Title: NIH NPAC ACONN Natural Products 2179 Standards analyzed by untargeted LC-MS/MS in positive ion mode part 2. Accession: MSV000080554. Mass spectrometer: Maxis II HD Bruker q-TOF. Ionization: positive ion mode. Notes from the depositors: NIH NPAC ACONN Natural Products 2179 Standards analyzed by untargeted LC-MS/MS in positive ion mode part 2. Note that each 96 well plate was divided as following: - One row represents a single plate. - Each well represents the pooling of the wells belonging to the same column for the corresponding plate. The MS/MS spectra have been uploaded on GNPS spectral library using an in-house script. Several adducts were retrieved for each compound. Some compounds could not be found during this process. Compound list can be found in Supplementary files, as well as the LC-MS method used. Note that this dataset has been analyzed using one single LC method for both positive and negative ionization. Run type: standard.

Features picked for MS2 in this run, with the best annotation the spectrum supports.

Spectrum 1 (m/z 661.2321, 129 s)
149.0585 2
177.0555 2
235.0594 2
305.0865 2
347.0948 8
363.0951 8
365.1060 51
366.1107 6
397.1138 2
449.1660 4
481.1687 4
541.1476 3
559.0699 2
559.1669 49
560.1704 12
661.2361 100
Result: Ion C27H42NaO17+, likely [M+Na]+ of C27H42O17; structure open. Likely class: Organooxygen compounds.
Ranked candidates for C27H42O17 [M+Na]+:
Kanokoside C, CC(C)CC(=O)OC1OC=C(COC2OC(COC3OC(CO)C(O)C(O)C3O)C(O)C(O)C2O)C2C3OC3C(O)(CO)C12 14%
CC(C)CC(=O)OC1OC=C(COC2OC(CO)C(OC3OC(CO)C(O)C(O)C3O)C(O)C2O)C2C3OC3C(O)(CO)C12 (in silico) 5%
other 81%

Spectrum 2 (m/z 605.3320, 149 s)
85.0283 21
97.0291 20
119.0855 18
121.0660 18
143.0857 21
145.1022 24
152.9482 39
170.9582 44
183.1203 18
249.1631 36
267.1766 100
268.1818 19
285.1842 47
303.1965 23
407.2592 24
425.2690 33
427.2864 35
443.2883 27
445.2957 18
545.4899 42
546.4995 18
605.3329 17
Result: The ion is C33H49O10+. Likely class: Steroids and steroid derivatives.

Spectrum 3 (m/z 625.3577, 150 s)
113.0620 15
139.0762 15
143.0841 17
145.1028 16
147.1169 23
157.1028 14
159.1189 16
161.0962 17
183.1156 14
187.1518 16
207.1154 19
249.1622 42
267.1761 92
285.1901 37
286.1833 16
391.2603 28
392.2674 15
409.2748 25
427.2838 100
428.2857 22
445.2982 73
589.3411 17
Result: The ion is C33H53O11+. Likely class: Steroids and steroid derivatives.
Ranked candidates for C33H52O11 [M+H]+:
CC1C2C(CC3C4CC=C5CC(O)CC(O)C5(C)C4C(O)CC32C)OC12CCC(C)(COC1OC(CO)C(O)C(O)C1O)O2 15%
other 85%

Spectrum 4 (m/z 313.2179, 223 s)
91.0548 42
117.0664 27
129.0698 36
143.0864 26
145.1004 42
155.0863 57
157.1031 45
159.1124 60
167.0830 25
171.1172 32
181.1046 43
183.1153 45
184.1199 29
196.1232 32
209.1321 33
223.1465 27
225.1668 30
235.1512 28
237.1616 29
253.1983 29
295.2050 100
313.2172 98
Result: The ion is C21H29O2+.

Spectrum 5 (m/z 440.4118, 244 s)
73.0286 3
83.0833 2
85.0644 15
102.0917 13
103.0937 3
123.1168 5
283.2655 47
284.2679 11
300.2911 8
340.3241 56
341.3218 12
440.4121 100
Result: Ion C27H54NO3+, likely [M+H]+ of C27H53NO3; structure open. Likely class: Fatty Acyls.
Ranked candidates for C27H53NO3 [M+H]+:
CCCCCCCCCCCCCCCC(=O)OCCN1C(C)(C)CC(O)CC1(C)C (in silico) 21%
other 79%

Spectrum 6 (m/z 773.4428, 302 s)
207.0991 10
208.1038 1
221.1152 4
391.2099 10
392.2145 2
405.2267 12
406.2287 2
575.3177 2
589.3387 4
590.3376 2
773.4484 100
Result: Monactin, CCC1CC2CCC(O2)C(C)C(=O)OC(C)CC2CCC(O2)C(C)C(=O)OC(C)CC2CCC(O2)C(C)C(=O)OC(C)CC2CCC(O2)C(C)C(=O)O1; C41H66O12, [M+Na]+. No standard was run. Likely class: Macrolides and analogues.
Ranked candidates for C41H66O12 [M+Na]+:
Monactin, CCC1CC2CCC(O2)C(C)C(=O)OC(C)CC2CCC(O2)C(C)C(=O)OC(C)CC2CCC(O2)C(C)C(=O)OC(C)CC2CCC(O2)C(C)C(=O)O1 99%
other 1%

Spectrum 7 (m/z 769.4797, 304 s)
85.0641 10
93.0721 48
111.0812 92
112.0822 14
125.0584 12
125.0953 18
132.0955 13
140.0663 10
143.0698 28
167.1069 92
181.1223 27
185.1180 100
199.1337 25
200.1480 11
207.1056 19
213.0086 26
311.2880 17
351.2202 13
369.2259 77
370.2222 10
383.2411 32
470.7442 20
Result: The ion is C41H69O13+.
Ranked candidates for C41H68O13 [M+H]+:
CCC(O)CC1CCC(C(C)C(=O)OC(C)CC2CCC(C(C)C(=O)OC(C)CC3CCC(C(C)C(=O)OC(C)CC4CCC(C(C)C(=O)O)O4)O3)O2)O1 45%
other 55%
